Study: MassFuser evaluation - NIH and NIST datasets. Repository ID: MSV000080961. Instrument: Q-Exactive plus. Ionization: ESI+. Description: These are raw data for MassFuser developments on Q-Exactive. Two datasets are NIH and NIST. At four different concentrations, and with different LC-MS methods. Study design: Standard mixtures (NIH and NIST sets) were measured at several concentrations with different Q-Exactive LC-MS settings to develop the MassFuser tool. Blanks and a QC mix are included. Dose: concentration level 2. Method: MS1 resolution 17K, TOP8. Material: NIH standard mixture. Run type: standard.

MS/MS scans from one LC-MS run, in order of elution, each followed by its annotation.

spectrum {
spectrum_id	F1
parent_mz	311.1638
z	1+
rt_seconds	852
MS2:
- 121.065	8 C8H9O+
- 135.045	6 C8H7O2+
- 142.078	10
- 157.101	15 C12H13+
- 177.127	12 C12H17O+
- 189.055	8 C11H9O3+
- 201.091	13 C13H13O2+
- 203.070	14 C12H11O3+
- 229.086	100 C14H13O3+ (C6H10 lost)
- 243.101	12 C15H15O3+ (C5H8 lost)
- 255.101	16 C16H15O3+ (piece *C1CC(C)(C=C)c2c(c3c(C)cccc3oc2=O)O1)
- 311.164	9 C20H23O3+ precursor
}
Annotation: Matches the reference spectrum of 4-ethenyl-4,10-dimethyl-2-(2-methylprop-1-enyl)-2,3-dihydropyrano[3,2-c]chromen-5-one. Formula C20H22O3, ion [M+H]+, structure C=CC1(C)CC(C=C(C)C)Oc2c1c(=O)oc1cccc(C)c21.

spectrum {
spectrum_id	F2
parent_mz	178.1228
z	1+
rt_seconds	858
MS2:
- 58.066	22 C3H8N+
- 91.054	13 C7H7+ (C4H9NO lost)
- 119.049	51 C8H7O+ (C3H9N lost)
- 128.951	6
- 146.962	4
- 178.123	100 C11H16NO+ precursor
}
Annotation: Composition C11H16NO+; not identified further.
Possible structures for C11H16NO [M]+ (probability): (3-formylphenyl)methyl-trimethylazanium, C[N+](C)(C)Cc1cccc(C=O)c1 0.34; (2-formylphenyl)methyl-trimethylazanium, C[N+](C)(C)Cc1ccccc1C=O 0.27; trimethyl(phenacyl)azanium, C[N+](C)(C)CC(=O)c1ccccc1 0.16; (4-formylphenyl)methyl-trimethylazanium, C[N+](C)(C)Cc1ccc(C=O)cc1 0.04; something else 0.19

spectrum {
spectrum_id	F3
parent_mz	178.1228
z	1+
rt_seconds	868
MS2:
- 58.066	19 C3H8N+
- 91.054	12 C7H7+ (C4H9NO lost)
- 119.049	45 C8H7O+ (C3H9N lost)
- 120.053	2
- 128.951	7
- 146.962	5
- 178.123	100 C11H16NO+ precursor
}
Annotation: Composition C11H16NO+; not identified further.
Possible structures for C11H16NO [M]+ (probability): (3-formylphenyl)methyl-trimethylazanium, C[N+](C)(C)Cc1cccc(C=O)c1 0.34; (2-formylphenyl)methyl-trimethylazanium, C[N+](C)(C)Cc1ccccc1C=O 0.27; trimethyl(phenacyl)azanium, C[N+](C)(C)CC(=O)c1ccccc1 0.16; (4-formylphenyl)methyl-trimethylazanium, C[N+](C)(C)Cc1ccc(C=O)cc1 0.04; something else 0.19

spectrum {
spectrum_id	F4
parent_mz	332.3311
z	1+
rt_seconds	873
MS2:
- 53.955	3
- 58.066	18 C3H8N+
- 89.060	4
- 90.903	4
- 91.054	41 C7H7+
- 101.015	4
- 146.149	4
- 149.059	7
- 151.097	3
- 237.997	4
- 240.269	25 C16H34N+ (C7H8 lost)
- 285.852	15
- 308.869	18
- 332.331	100 C23H42N+ precursor
}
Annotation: [M]+ of C23H42N: Benzyl-dimethyl-tetradecylammonium, CCCCCCCCCCCCCC[N+](C)(C)Cc1ccccc1, or an isomer much like it. Likely class: Benzene and substituted derivatives.
Possible structures for C23H42N [M]+ (probability): Benzyl-dimethyl-tetradecylammonium, CCCCCCCCCCCCCC[N+](C)(C)Cc1ccccc1 0.98; something else 0.02

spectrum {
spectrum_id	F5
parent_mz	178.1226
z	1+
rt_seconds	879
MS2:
- 58.066	21 C3H8N+
- 91.054	10 C7H7+ (C4H9NO lost)
- 119.049	50 C8H7O+ (C3H9N lost)
- 128.951	7
- 146.961	4
- 178.123	100 C11H16NO+ precursor
}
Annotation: Composition C11H16NO+; not identified further.
Possible structures for C11H16NO [M]+ (probability): (3-formylphenyl)methyl-trimethylazanium, C[N+](C)(C)Cc1cccc(C=O)c1 0.34; (2-formylphenyl)methyl-trimethylazanium, C[N+](C)(C)Cc1ccccc1C=O 0.27; trimethyl(phenacyl)azanium, C[N+](C)(C)CC(=O)c1ccccc1 0.16; (4-formylphenyl)methyl-trimethylazanium, C[N+](C)(C)Cc1ccc(C=O)cc1 0.04; something else 0.19

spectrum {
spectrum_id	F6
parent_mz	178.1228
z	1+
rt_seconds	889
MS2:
- 58.066	20 C3H8N+
- 88.022	2
- 91.054	12 C7H7+ (C4H9NO lost)
- 119.049	49 C8H7O+ (C3H9N lost)
- 128.951	6
- 146.961	4
- 178.123	100 C11H16NO+ precursor
}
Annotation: Composition C11H16NO+; not identified further. Likely class: Benzene and substituted derivatives.
Possible structures for C11H16NO [M]+ (probability): (3-formylphenyl)methyl-trimethylazanium, C[N+](C)(C)Cc1cccc(C=O)c1 0.34; (2-formylphenyl)methyl-trimethylazanium, C[N+](C)(C)Cc1ccccc1C=O 0.27; trimethyl(phenacyl)azanium, C[N+](C)(C)CC(=O)c1ccccc1 0.16; (4-formylphenyl)methyl-trimethylazanium, C[N+](C)(C)Cc1ccc(C=O)cc1 0.04; something else 0.19

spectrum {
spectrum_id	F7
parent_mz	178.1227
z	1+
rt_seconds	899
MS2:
- 58.066	18 C3H8N+
- 88.022	3
- 91.054	10 C7H7+ (C4H9NO lost)
- 119.049	45 C8H7O+ (C3H9N lost)
- 128.951	5
- 146.961	4
- 155.975	2
- 178.123	100 C11H16NO+ precursor
}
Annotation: Composition C11H16NO+; not identified further.
Possible structures for C11H16NO [M]+ (probability): (3-formylphenyl)methyl-trimethylazanium, C[N+](C)(C)Cc1cccc(C=O)c1 0.34; (2-formylphenyl)methyl-trimethylazanium, C[N+](C)(C)Cc1ccccc1C=O 0.27; trimethyl(phenacyl)azanium, C[N+](C)(C)CC(=O)c1ccccc1 0.16; (4-formylphenyl)methyl-trimethylazanium, C[N+](C)(C)Cc1ccc(C=O)cc1 0.04; something else 0.19

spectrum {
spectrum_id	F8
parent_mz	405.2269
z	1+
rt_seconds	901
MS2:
- 93.872	4
- 98.918	4
- 217.971	5
- 233.081	8 C13H13O4+
- 266.196	5
- 275.128	83 C16H19O4+
- 276.131	7
- 317.138	100 C18H21O5+ (C5H12O lost)
- 318.138	5
- 349.165	69 C19H25O6+ (C4H8 lost)
}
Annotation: Likely formula C23H32O6 ([M+H]+, ion C23H33O6+). Likely class: Benzopyrans.
Possible structures for C23H32O6 [M+H]+ (probability): CCCC(CC(=O)OC)c1c(O)c(CC=C(C)C)c(O)c2c1OC(C)C(C)C2=O 0.16; CCCC(CC(=O)OC)c1c2c(c(O)c3c1OC(C)C(C)C3=O)CCC(C)(C)O2 0.08; something else 0.76

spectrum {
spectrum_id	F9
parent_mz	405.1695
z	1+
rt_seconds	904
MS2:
- 69.070	26 C5H9+
- 80.948	5
- 106.994	3
- 132.115	3
- 275.128	26 C16H19O4+
- 308.287	4
- 317.138	26 C18H21O5+ (C7H4 lost)
- 334.084	8 C20H14O5+•
- 337.107	51 C20H17O5+ (C5H8 lost)
- 338.112	5
- 349.107	55 C21H17O5+ (C4H8 lost)
- 349.164	9
- 350.110	5
- 405.168	100 C25H25O5+ precursor
}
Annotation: Composition C25H25O5+; not identified further.

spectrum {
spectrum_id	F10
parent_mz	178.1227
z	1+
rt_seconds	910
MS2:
- 58.066	19 C3H8N+
- 88.022	2
- 91.054	11 C7H7+ (C4H9NO lost)
- 119.049	50 C8H7O+ (C3H9N lost)
- 120.053	2
- 128.951	7
- 146.962	5
- 178.123	100 C11H16NO+ precursor
}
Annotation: Composition C11H16NO+; not identified further. Likely class: Benzene and substituted derivatives.
Possible structures for C11H16NO [M]+ (probability): (3-formylphenyl)methyl-trimethylazanium, C[N+](C)(C)Cc1cccc(C=O)c1 0.34; (2-formylphenyl)methyl-trimethylazanium, C[N+](C)(C)Cc1ccccc1C=O 0.27; trimethyl(phenacyl)azanium, C[N+](C)(C)CC(=O)c1ccccc1 0.16; (4-formylphenyl)methyl-trimethylazanium, C[N+](C)(C)Cc1ccc(C=O)cc1 0.04; something else 0.19

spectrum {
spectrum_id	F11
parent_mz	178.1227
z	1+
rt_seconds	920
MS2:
- 58.066	19 C3H8N+
- 91.054	12 C7H7+ (C4H9NO lost)
- 119.049	50 C8H7O+ (C3H9N lost)
- 128.951	6
- 146.961	5
- 178.123	100 C11H16NO+ precursor
}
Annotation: Composition C11H16NO+; not identified further.
Possible structures for C11H16NO [M]+ (probability): (3-formylphenyl)methyl-trimethylazanium, C[N+](C)(C)Cc1cccc(C=O)c1 0.34; (2-formylphenyl)methyl-trimethylazanium, C[N+](C)(C)Cc1ccccc1C=O 0.27; trimethyl(phenacyl)azanium, C[N+](C)(C)CC(=O)c1ccccc1 0.16; (4-formylphenyl)methyl-trimethylazanium, C[N+](C)(C)Cc1ccc(C=O)cc1 0.04; something else 0.19

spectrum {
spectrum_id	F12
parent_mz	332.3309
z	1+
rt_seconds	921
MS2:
- 58.049	5
- 58.066	23 C3H8N+
- 91.054	54 C7H7+
- 117.142	5
- 149.060	9
- 240.269	32 C16H34N+ (C7H8 lost)
- 241.274	6
- 285.853	9
- 308.867	10
- 332.331	100 C23H42N+ precursor
}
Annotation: [M]+ of C23H42N: Benzyl-dimethyl-tetradecylammonium, CCCCCCCCCCCCCC[N+](C)(C)Cc1ccccc1, or an isomer much like it. Likely class: Benzene and substituted derivatives.
Possible structures for C23H42N [M]+ (probability): Benzyl-dimethyl-tetradecylammonium, CCCCCCCCCCCCCC[N+](C)(C)Cc1ccccc1 0.94; something else 0.06
